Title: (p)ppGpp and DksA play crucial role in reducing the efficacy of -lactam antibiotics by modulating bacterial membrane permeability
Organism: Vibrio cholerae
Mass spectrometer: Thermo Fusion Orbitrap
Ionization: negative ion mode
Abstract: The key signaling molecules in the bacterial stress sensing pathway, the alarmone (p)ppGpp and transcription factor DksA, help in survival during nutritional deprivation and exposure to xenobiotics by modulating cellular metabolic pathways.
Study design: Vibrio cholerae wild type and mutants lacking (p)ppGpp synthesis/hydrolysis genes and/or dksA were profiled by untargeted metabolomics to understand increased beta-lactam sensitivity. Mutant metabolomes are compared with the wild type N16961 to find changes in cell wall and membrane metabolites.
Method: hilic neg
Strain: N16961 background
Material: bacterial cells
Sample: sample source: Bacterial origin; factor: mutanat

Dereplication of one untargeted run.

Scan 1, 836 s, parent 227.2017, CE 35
strong (over 50%) at m/z 59.0135 [C2H3O2-].
medium (10 to 50%) at m/z 148.9726 166.9834 227.2012 [precursor].
weak (up to 10%) at m/z 60.0564 97.0507 150.8510 214.1094.
ID: Ion C14H27O2-, likely [M-H]- of C14H28O2; structure open. Class: Fatty Acyls.
Possible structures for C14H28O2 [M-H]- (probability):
- Dodecyl acetate, CCCCCCCCCCCCOC(C)=O, p=11%
- Myristic acid, CCCCCCCCCCCCCC(=O)O, p=10%
- not listed, p=79%

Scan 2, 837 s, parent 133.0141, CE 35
strong (over 50%) at m/z 59.0135 [C2H3O2-].
medium (10 to 50%) at m/z 71.0134 [C3H3O2-] 102.0212 115.0031 [C4H3O4-].
ID: Composition C4H5O5-; not identified further.

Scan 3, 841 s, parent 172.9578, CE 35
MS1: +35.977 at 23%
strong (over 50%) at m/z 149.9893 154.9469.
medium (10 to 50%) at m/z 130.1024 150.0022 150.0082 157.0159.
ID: No confident match or formula.

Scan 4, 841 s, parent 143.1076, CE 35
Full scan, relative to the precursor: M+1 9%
strong (over 50%) at m/z 59.0135 [C2H3O2-].
medium (10 to 50%) at m/z 143.1073 [precursor].
weak (up to 10%) at m/z 57.9034 61.0506 80.9164 104.1092 125.8272.
ID: Ion C8H15O2-, likely [M-H]- of C8H16O2; structure open.
Possible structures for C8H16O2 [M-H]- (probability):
- Hexyl acetate, CCCCCCOC(C)=O, p=25%
- not listed, p=75%

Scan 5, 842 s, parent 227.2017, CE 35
strong (over 50%) at m/z 59.0135 [C2H3O2-].
medium (10 to 50%) at m/z 166.9830 227.2011 [precursor].
weak (up to 10%) at m/z 60.0245 69.0857 76.0633 119.8514 148.9730 167.0714 187.9773.
ID: Ion C14H27O2-, likely [M-H]- of C14H28O2; structure open. Class: Fatty Acyls.
Possible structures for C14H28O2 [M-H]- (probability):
- Dodecyl acetate, CCCCCCCCCCCCOC(C)=O, p=11%
- Myristic acid, CCCCCCCCCCCCCC(=O)O, p=10%
- not listed, p=79%

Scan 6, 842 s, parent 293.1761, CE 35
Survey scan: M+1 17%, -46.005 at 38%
strong (over 50%) at m/z 220.1461 [C14H20O2-•] 221.1542 [C14H21O2-].
medium (10 to 50%) at m/z 69.0532 96.9690 106.8848 177.0914 [C11H13O2-] 183.1261 225.7839 236.1052 [C13H16O4-•].
ID: Composition C17H25O4-; not identified further.

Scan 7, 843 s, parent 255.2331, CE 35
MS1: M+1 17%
strong (over 50%) at m/z 59.0135 [C2H3O2-] 255.2325 [precursor].
weak (up to 10%) at m/z 50.9109 127.1155 156.9902 173.8820 184.9760 227.2160.
ID: Composition C16H31O2-; not identified further.

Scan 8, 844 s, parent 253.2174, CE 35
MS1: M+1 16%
strong (over 50%) at m/z 253.2170 [precursor].
medium (10 to 50%) at m/z 59.0135 [C2H3O2-] 66.0468.
weak (up to 10%) at m/z 50.9399 52.9738 92.0241.
ID: Composition C16H29O2-; not identified further.
Possible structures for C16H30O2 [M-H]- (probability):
- 11Z-Tetradecenyl acetate, CCC=CCCCCCCCCCCOC(C)=O, p=25%
- 12-methyltridec-11-enyl acetate, CC(=O)OCCCCCCCCCCC=C(C)C, p=3%
- not listed, p=72%

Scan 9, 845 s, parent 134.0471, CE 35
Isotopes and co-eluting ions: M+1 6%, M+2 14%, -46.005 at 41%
strong (over 50%) at m/z 107.0358 [C4H3N4-] 134.0466 [precursor].
medium (10 to 50%) at m/z 80.0663 92.0251 [C4H2N3-].
ID: Composition C5H4N5-; not identified further.

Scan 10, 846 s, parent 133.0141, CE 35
strong (over 50%) at m/z 59.0135 [C2H3O2-].
medium (10 to 50%) at m/z 71.0132 [C3H3O2-] 73.0120 84.0511.
ID: Composition C4H5O5-; not identified further.

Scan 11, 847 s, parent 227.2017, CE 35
strong (over 50%) at m/z 59.0135 [C2H3O2-].
medium (10 to 50%) at m/z 148.9726 166.9832 227.2010 [precursor].
weak (up to 10%) at m/z 98.9257 134.9838 150.1117 189.8894.
ID: Ion C14H27O2-, likely [M-H]- of C14H28O2; structure open. Class: Fatty Acyls.
Possible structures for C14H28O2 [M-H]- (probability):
- Dodecyl acetate, CCCCCCCCCCCCOC(C)=O, p=11%
- Myristic acid, CCCCCCCCCCCCCC(=O)O, p=10%
- not listed, p=79%

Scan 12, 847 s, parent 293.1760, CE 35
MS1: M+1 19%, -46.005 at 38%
strong (over 50%) at m/z 220.1462 [C14H20O2-•] 221.1540 [C14H21O2-] 236.1048 [C13H16O4-•].
medium (10 to 50%) at m/z 51.0449 66.9163 96.9690 108.0155 120.9253 205.1226 [C13H17O2-] 245.1627.
ID: Composition C17H25O4-; not identified further.

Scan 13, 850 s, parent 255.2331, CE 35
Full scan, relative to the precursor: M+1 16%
strong (over 50%) at m/z 59.0135 [C2H3O2-] 255.2327 [precursor].
weak (up to 10%) at m/z 70.9392 156.9902.
ID: Composition C16H31O2-; not identified further.
Possible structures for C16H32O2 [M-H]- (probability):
- tetradecan-2-yl acetate, CCCCCCCCCCCCC(C)OC(C)=O, p=8%
- Tetradecyl acetate, CCCCCCCCCCCCCCOC(C)=O, p=7%
- tetradecan-7-yl acetate, CCCCCCCC(CCCCCC)OC(C)=O, p=5%
- tetradecan-6-yl acetate, CCCCCCCCC(CCCCC)OC(C)=O, p=4%
- not listed, p=76%

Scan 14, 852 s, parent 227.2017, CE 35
strong (over 50%) at m/z 59.0135 [C2H3O2-].
medium (10 to 50%) at m/z 148.9727 166.9830 227.2012 [precursor].
weak (up to 10%) at m/z 72.9612 78.0663 97.8715 115.1177 140.9898.
ID: Ion C14H27O2-, likely [M-H]- of C14H28O2; structure open. Class: Fatty Acyls.
Possible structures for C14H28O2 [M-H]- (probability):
- Dodecyl acetate, CCCCCCCCCCCCOC(C)=O, p=11%
- Myristic acid, CCCCCCCCCCCCCC(=O)O, p=10%
- not listed, p=79%

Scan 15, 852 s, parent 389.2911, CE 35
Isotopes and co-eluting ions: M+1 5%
strong (over 50%) at m/z 59.0135 [C2H3O2-].
medium (10 to 50%) at m/z 196.9580 323.6718.
weak (up to 10%) at m/z 336.6634.
ID: Composition C21H41O6-; not identified further.

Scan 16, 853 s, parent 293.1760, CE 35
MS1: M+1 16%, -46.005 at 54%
strong (over 50%) at m/z 220.1462 [C14H20O2-•] 221.1542 [C14H21O2-].
medium (10 to 50%) at m/z 96.9692 143.0733 236.1050 [C13H16O4-•].
ID: Composition C17H25O4-; not identified further.

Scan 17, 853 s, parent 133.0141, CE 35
strong (over 50%) at m/z 59.0135 [C2H3O2-].
medium (10 to 50%) at m/z 72.9033 76.8835 78.9585 115.0031 [C4H3O4-].
ID: Composition C4H5O5-; not identified further.

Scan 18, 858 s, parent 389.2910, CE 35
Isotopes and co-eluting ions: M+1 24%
strong (over 50%) at m/z 59.0135 [C2H3O2-].
medium (10 to 50%) at m/z 192.9588 193.9675 339.9983.
ID: Composition C21H41O6-; not identified further.

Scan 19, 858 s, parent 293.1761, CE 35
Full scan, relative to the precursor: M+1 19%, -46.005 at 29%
strong (over 50%) at m/z 221.1539 [C14H21O2-].
medium (10 to 50%) at m/z 64.0407 96.9692 149.0961 [C10H13O-] 170.0752 186.8306 220.1462 [C14H20O2-•] 221.9861 236.1053 [C13H16O4-•] 248.7350.
ID: Composition C17H25O4-; not identified further.

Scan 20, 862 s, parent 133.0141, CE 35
strong (over 50%) at m/z 59.0135 [C2H3O2-].
medium (10 to 50%) at m/z 58.0051 59.0709 64.9786 65.0812 67.9000 71.0134 [C3H3O2-] 115.0033 [C4H3O4-] 124.8811.
ID: Composition C4H5O5-; not identified further.
